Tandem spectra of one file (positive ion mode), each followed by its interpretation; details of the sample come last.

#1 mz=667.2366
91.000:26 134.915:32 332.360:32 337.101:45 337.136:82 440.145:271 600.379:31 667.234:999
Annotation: No annotation. RT = 347 s

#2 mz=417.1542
167.070:999[C9H11O3+] 173.059:151[C11H9O2+] 181.049:627[C9H9O4+] 191.070:446[C11H11O3+] 205.086:64[C12H13O3+] 233.081:197[C13H13O4+ (C9H12O4 lost)] 235.096:113[C13H15O4+ (C9H10O4 lost)] 387.142:261 417.154:411[precursor]
Annotation: The ion is C22H25O8+. Estimated probability 1.00. RT = 348 s

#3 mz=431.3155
85.065:101[C5H9O+] 151.076:63[C9H11O2+] 191.105:44 253.194:184[C19H25+ (C8H18O4 lost)] 271.205:713[C19H27O+ (C8H16O3 lost)] 289.215:999[C19H29O2+ (C8H14O2 lost)] 431.315:66[precursor]
Annotation: The ion is C27H43O4+. Estimated probability 1.00. RT = 348 s

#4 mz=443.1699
165.091:206[C10H13O2+] 211.219:43 229.086:99[C14H13O3+] 263.105:50 291.101:85[C19H15O3+ (C5H12O5 lost)] 319.097:96 323.127:125[C20H19O4+ (C4H8O4 lost)] 336.098:74 351.122:168[C21H19O5+ (C3H8O3 lost)] 353.102:60[C20H17O6+ (C4H10O2 lost)] 368.126:240[C21H20O6+•] 383.148:999[C22H23O6+ (C2H4O2 lost)]
Annotation: The ion is C24H27O8+. Estimated probability 1.00. RT = 349 s

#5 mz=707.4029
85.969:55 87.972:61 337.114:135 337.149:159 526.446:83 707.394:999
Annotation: Not annotated. RT = 350 s

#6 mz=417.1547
167.070:999[C9H11O3+] 173.060:128[C11H9O2+] 181.049:517[C9H9O4+] 191.070:436[C11H11O3+] 205.085:50 233.080:197[C13H13O4+ (C9H12O4 lost)] 235.096:104[C13H15O4+ (C9H10O4 lost)] 387.144:171[C21H23O7+ (CH2O lost)] 417.153:297[precursor]
Annotation: The ion is C22H25O8+. Estimated probability 1.00. RT = 352 s

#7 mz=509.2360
61.926:30 245.062:37[C8H14NaO7+] 287.037:201[C9H12NaO9+] 289.052:729[C9H14NaO9+] 337.103:62 337.140:109 337.200:37[C17H30NaO5+ (C7H8O5 lost)] 364.405:31 465.246:161[C23H38NaO8+ (CO2 lost)] 509.235:999[precursor]
Annotation: Likely formula C24H38O10 ([M+Na]+, ion C24H38NaO10+). Estimated probability 0.96. RT = 353 s

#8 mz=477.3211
123.117:43[C9H15+] 151.075:999[C9H11O2+] 161.095:49[C11H13O+] 191.106:202[C12H15O2+] 199.112:50[C14H15O+] 205.122:42[C13H17O2+] 231.137:48 395.293:47[C27H39O2+ (CH6O4 lost)] 413.305:100[C27H41O3+ (CH2O2 + H2O lost)] 431.315:80[C27H43O4+ (CH2O2 lost)]
Annotation: The ion is C28H45O6+. Estimated probability 0.96. RT = 354 s

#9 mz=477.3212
144.989:44 151.075:999[C9H11O2+] 162.159:45 191.106:250[C12H15O2+] 205.123:75[C13H17O2+] 337.045:121 337.088:148 395.295:90[C27H39O2+ (CH6O4 lost)] 413.303:89 431.314:100[C27H43O4+ (CH2O2 lost)]
Annotation: The ion is C28H45O6+. Estimated probability 0.96. RT = 355 s

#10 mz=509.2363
62.960:54 65.056:69 97.080:66 189.840:73 205.192:80 243.047:102[C8H12NaO7+] 245.061:89 246.809:72 287.037:514[C9H12NaO9+] 289.052:956[C9H14NaO9+] 312.147:72 465.240:140 491.224:663[C24H36NaO9+ (H2O lost)] 509.234:999[precursor]
Annotation: Likely formula C24H38O10 ([M+Na]+, ion C24H38NaO10+). Estimated probability 0.96. RT = 356 s

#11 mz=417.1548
69.071:74[C5H9+] 131.049:44[C9H7O+] 167.070:999[C9H11O3+] 173.059:165[C11H9O2+] 181.049:519[C9H9O4+] 191.070:417[C11H11O3+] 205.086:54[C12H13O3+] 233.081:112[C13H13O4+ (C9H12O4 lost)] 235.097:93[C13H15O4+ (C9H10O4 lost)] 337.132:86 337.168:58 367.121:43 387.142:138 417.153:363[precursor]
Annotation: The ion is C22H25O8+. Likely class: Furanoid lignans. Estimated probability 1.00. RT = 356 s

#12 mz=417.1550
64.927:44 75.061:47 167.070:999[C9H11O3+] 173.060:141[C11H9O2+] 181.049:588[C9H9O4+] 191.070:329[C11H11O3+] 233.081:173[C13H13O4+ (C9H12O4 lost)] 387.144:166[C21H23O7+ (CH2O lost)] 417.153:343[precursor]
Annotation: The ion is C22H25O8+. Estimated probability 1.00. RT = 357 s

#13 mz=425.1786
165.090:48[C10H13O2+] 243.047:132[C8H12NaO7+ (C11H18O2 lost)] 245.062:127 287.037:873[C9H12NaO9+ (C10H18 lost)] 289.053:999[C9H14NaO9+ (C10H16 lost)] 425.177:598[precursor]
Annotation: Likely formula C19H30O9 ([M+Na]+, ion C19H30NaO9+). Estimated probability 0.98. RT = 362 s.
Structure candidates for C19H30O9 [M+Na]+, most likely first: C=CC(C)(CCC=C(C)C)OC1OC(COC(=O)CC(=O)O)C(O)C(O)C1O (0.49); CC(C)=CCCC(C)=CCOC1OC(COC(=O)CC(=O)O)C(O)C(O)C1O (0.18); other (0.33)

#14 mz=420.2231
81.070:999[C6H9+] 85.029:73[C4H5O2+] 95.086:137[C7H11+] 97.029:50[C5H5O2+] 105.018:117[C3H5O4+] 127.039:125[C6H7O3+] 137.132:392[C10H17+] 145.049:107[C6H9O4+] 231.050:45[C9H11O7+ (C10H23NO2 lost)] 337.193:48
Annotation: Likely formula C19H30O9 ([M+NH4]+, ion C19H34NO9+). Estimated probability 0.98. RT = 362 s.
Structure candidates for C19H30O9 [M+NH4]+, most likely first: C=CC(C)(CCC=C(C)C)OC1OC(COC(=O)CC(=O)O)C(O)C(O)C1O (0.44); CC(C)=CCCC(C)=CCOC1OC(COC(=O)CC(=O)O)C(O)C(O)C1O (0.33); other (0.23)

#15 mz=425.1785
243.048:140[C8H12NaO7+ (C11H18O2 lost)] 245.063:87[C8H14NaO7+ (C11H16O2 lost)] 287.037:815[C9H12NaO9+ (C10H18 lost)] 289.053:999[C9H14NaO9+ (C10H16 lost)] 337.177:107 381.189:46[C18H30NaO7+ (CO2 lost)] 425.178:530[precursor]
Annotation: Likely formula C19H30O9 ([M+Na]+, ion C19H30NaO9+). Estimated probability 0.97. RT = 363 s.
Structure candidates for C19H30O9 [M+Na]+, most likely first: C=CC(C)(CCC=C(C)C)OC1OC(COC(=O)CC(=O)O)C(O)C(O)C1O (0.49); CC(C)=CCCC(C)=CCOC1OC(COC(=O)CC(=O)O)C(O)C(O)C1O (0.18); other (0.33)

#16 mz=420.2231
81.070:999[C6H9+] 85.028:53[C4H5O2+] 95.086:151[C7H11+] 97.029:62[C5H5O2+] 105.019:108[C3H5O4+] 127.039:110[C6H7O3+] 137.132:440[C10H17+] 145.049:87[C6H9O4+] 231.049:65[C9H11O7+ (C10H23NO2 lost)] 337.183:78
Annotation: Likely formula C19H30O9 ([M+NH4]+, ion C19H34NO9+). Estimated probability 0.98. RT = 363 s.
Structure candidates for C19H30O9 [M+NH4]+, most likely first: C=CC(C)(CCC=C(C)C)OC1OC(COC(=O)CC(=O)O)C(O)C(O)C1O (0.44); CC(C)=CCCC(C)=CCOC1OC(COC(=O)CC(=O)O)C(O)C(O)C1O (0.33); other (0.23)

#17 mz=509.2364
92.082:44 245.064:88[C8H14NaO7+] 287.037:56[C9H12NaO9+] 289.053:275[C9H14NaO9+] 337.163:67[C16H26NaO6+ (C8H12O4 lost)] 337.205:180 387.850:43 447.235:421[C23H36NaO7+ (CH2O3 lost)] 465.246:119[C23H38NaO8+ (CO2 lost)] 491.224:999[C24H36NaO9+ (H2O lost)] 509.235:186[precursor]
Annotation: Likely formula C24H38O10 ([M+Na]+, ion C24H38NaO10+). Estimated probability 0.94. RT = 363 s

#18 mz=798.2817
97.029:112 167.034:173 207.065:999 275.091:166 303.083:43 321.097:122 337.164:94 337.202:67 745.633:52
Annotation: No confident match or formula. RT = 364 s

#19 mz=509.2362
71.060:44 74.101:41 245.063:130[C8H14NaO7+] 287.038:63[C9H12NaO9+] 289.053:244[C9H14NaO9+] 292.184:57 337.138:59 337.173:172 405.230:62 447.235:364[C23H36NaO7+ (CH2O3 lost)] 465.247:156[C23H38NaO8+ (CO2 lost)] 491.225:999[C24H36NaO9+ (H2O lost)] 509.235:407[precursor]
Annotation: Likely formula C24H38O10 ([M+Na]+, ion C24H38NaO10+). Estimated probability 0.94. RT = 364 s

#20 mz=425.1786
84.969:48 119.874:43 229.018:49 243.047:127[C8H12NaO7+ (C11H18O2 lost)] 245.063:132[C8H14NaO7+ (C11H16O2 lost)] 287.037:661[C9H12NaO9+ (C10H18 lost)] 289.052:999[C9H14NaO9+ (C10H16 lost)] 337.191:151 381.192:66 425.177:710[precursor]
Annotation: Likely formula C19H30O9 ([M+Na]+, ion C19H30NaO9+). Estimated probability 0.96. RT = 365 s.
Structure candidates for C19H30O9 [M+Na]+, most likely first: C=CC(C)(CCC=C(C)C)OC1OC(COC(=O)CC(=O)O)C(O)C(O)C1O (0.49); CC(C)=CCCC(C)=CCOC1OC(COC(=O)CC(=O)O)C(O)C(O)C1O (0.18); other (0.33)

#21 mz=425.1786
127.038:84[C6H7O3+] 156.132:85 243.047:183[C8H12NaO7+ (C11H18O2 lost)] 245.062:100 287.037:673[C9H12NaO9+ (C10H18 lost)] 289.052:999[C9H14NaO9+ (C10H16 lost)] 343.302:96 425.178:637[precursor]
Annotation: Likely formula C19H30O9 ([M+Na]+, ion C19H30NaO9+). Estimated probability 0.96. RT = 366 s.
Structure candidates for C19H30O9 [M+Na]+, most likely first: C=CC(C)(CCC=C(C)C)OC1OC(COC(=O)CC(=O)O)C(O)C(O)C1O (0.49); CC(C)=CCCC(C)=CCOC1OC(COC(=O)CC(=O)O)C(O)C(O)C1O (0.18); other (0.33)

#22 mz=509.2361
62.942:41 73.933:36 105.051:43 163.974:46 245.063:143[C8H14NaO7+] 287.037:232[C9H12NaO9+] 289.053:631[C9H14NaO9+] 338.303:40 423.239:59[C23H35O7+ (CH3NaO3 lost)] 447.234:248[C23H36NaO7+ (CH2O3 lost)] 465.243:377 491.225:647[C24H36NaO9+ (H2O lost)] 509.235:999[precursor]
Annotation: Likely formula C24H38O10 ([M+Na]+, ion C24H38NaO10+). Estimated probability 0.98. RT = 367 s

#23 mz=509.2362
109.034:36 227.117:51 243.048:85[C8H12NaO7+] 245.064:89[C8H14NaO7+] 287.036:123 289.053:533[C9H14NaO9+] 337.187:131 409.355:45 447.234:190[C23H36NaO7+ (CH2O3 lost)] 465.246:258[C23H38NaO8+ (CO2 lost)] 491.225:621[C24H36NaO9+ (H2O lost)] 509.235:999[precursor]
Annotation: Likely formula C24H38O10 ([M+Na]+, ion C24H38NaO10+). Estimated probability 0.97. RT = 367 s

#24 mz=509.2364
289.052:133[C9H14NaO9+] 337.195:120 337.236:97[C18H34NaO4+ (C6H4O6 lost)] 423.231:55 447.237:81[C23H36NaO7+ (CH2O3 lost)] 465.245:309[C23H38NaO8+ (CO2 lost)] 491.225:152[C24H36NaO9+ (H2O lost)] 509.235:999[precursor]
Annotation: Likely formula C24H38O10 ([M+Na]+, ion C24H38NaO10+). Estimated probability 0.94. RT = 369 s

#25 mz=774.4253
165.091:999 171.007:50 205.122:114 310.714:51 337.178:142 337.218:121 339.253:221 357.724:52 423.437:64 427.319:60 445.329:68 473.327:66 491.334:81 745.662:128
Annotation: Not annotated. RT = 369 s

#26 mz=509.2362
64.024:37 89.967:37 96.947:38 233.025:41 289.054:212[C9H14NaO9+] 423.229:69 431.237:48 447.236:171[C23H36NaO7+ (CH2O3 lost)] 465.246:543[C23H38NaO8+ (CO2 lost)] 491.224:442[C24H36NaO9+ (H2O lost)] 509.235:999[precursor]
Annotation: Likely formula C24H38O10 ([M+Na]+, ion C24H38NaO10+). Estimated probability 0.96. RT = 374 s

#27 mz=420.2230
81.070:999[C6H9+] 85.029:83[C4H5O2+] 95.086:180[C7H11+] 97.029:48[C5H5O2+] 105.019:104[C3H5O4+] 127.039:124[C6H7O3+] 137.132:378[C10H17+] 145.049:112[C6H9O4+] 231.051:48[C9H11O7+ (C10H23NO2 lost)]
Annotation: Likely formula C19H30O9 ([M+NH4]+, ion C19H34NO9+). Estimated probability 0.98. RT = 374 s.
Structure candidates for C19H30O9 [M+NH4]+, most likely first: C=CC(C)(CCC=C(C)C)OC1OC(COC(=O)CC(=O)O)C(O)C(O)C1O (0.44); CC(C)=CCCC(C)=CCOC1OC(COC(=O)CC(=O)O)C(O)C(O)C1O (0.33); other (0.23)

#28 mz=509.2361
64.044:41 75.902:36 214.035:51 216.124:47 289.053:187[C9H14NaO9+] 307.122:50 337.197:107[C17H30NaO5+ (C7H8O5 lost)] 337.240:130 423.234:103[C21H36NaO7+ (C3H2O3 lost)] 447.236:139[C23H36NaO7+ (CH2O3 lost)] 465.246:542[C23H38NaO8+ (CO2 lost)] 491.223:474[C24H36NaO9+ (H2O lost)] 509.234:999[precursor]
Annotation: Likely formula C24H38O10 ([M+Na]+, ion C24H38NaO10+). Estimated probability 0.94. RT = 375 s

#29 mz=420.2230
81.070:999[C6H9+] 85.029:63[C4H5O2+] 95.086:140[C7H11+] 97.029:42[C5H5O2+] 105.018:112[C3H5O4+] 127.039:120[C6H7O3+] 137.132:385[C10H17+] 145.049:134[C6H9O4+] 337.173:46 337.212:107
Annotation: Likely formula C19H30O9 ([M+NH4]+, ion C19H34NO9+). Estimated probability 0.97. RT = 375 s.
Structure candidates for C19H30O9 [M+NH4]+, most likely first: C=CC(C)(CCC=C(C)C)OC1OC(COC(=O)CC(=O)O)C(O)C(O)C1O (0.44); CC(C)=CCCC(C)=CCOC1OC(COC(=O)CC(=O)O)C(O)C(O)C1O (0.33); other (0.23)

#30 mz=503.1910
85.029:186[C4H5O2+] 127.039:73[C6H7O3+] 137.059:999[C8H9O2+] 161.059:147[C10H9O2+] 163.075:128[C10H11O2+] 175.075:530[C11H11O2+] 187.075:102[C12H11O2+] 199.074:205 251.107:76[C17H15O2+] 279.101:159[C18H15O3+] 291.101:197[C19H15O3+] 311.127:325[C19H19O4+ (C7H12O6 lost)] 323.128:360[C20H19O4+ (C6H12O6 lost)] 337.274:92
Annotation: The ion is C26H31O10+. Estimated probability 1.00. RT = 400 s

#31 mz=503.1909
85.029:190[C4H5O2+] 97.029:113[C5H5O2+] 137.059:999[C8H9O2+] 161.060:133[C10H9O2+] 175.075:622[C11H11O2+] 187.075:99[C12H11O2+] 199.076:193[C13H11O2+] 279.101:165[C18H15O3+] 291.101:222[C19H15O3+] 292.107:138 311.126:344 323.128:392[C20H19O4+ (C6H12O6 lost)] 337.181:105[C22H25O3+ (C4H6O7 lost)] 337.224:215
Annotation: The ion is C26H31O10+. Estimated probability 1.00. RT = 401 s

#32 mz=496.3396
86.097:77[C5H12N+] 104.107:887[C5H14NO+] 184.073:999[C5H15NO4P+] 258.110:46[C8H21NO6P+] 337.283:76 337.322:65 478.328:97[C24H49NO6P+ (H2O lost)] 496.338:330[precursor]
Annotation: lysophosphatidylcholine; LPC 16:0; C24H50NO7P; [M+H]+. The spectrum gives chain length, not branching or attachment site. RT = 411 s

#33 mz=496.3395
86.097:69[C5H12N+] 104.107:672[C5H14NO+] 184.073:999[C5H15NO4P+] 337.286:51[C18H42O3P+ (C6H9NO4 lost)] 478.330:98[C24H49NO6P+ (H2O lost)] 496.339:275[precursor]
Annotation: Lipid: LPC 16:0 (C24H50NO7P, [M+H]+). The spectrum gives chain length, not branching or attachment site. RT = 412 s

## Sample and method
Source: Thunbergia mysorensis
Mass spectrometer: Orbitrap Fusion
This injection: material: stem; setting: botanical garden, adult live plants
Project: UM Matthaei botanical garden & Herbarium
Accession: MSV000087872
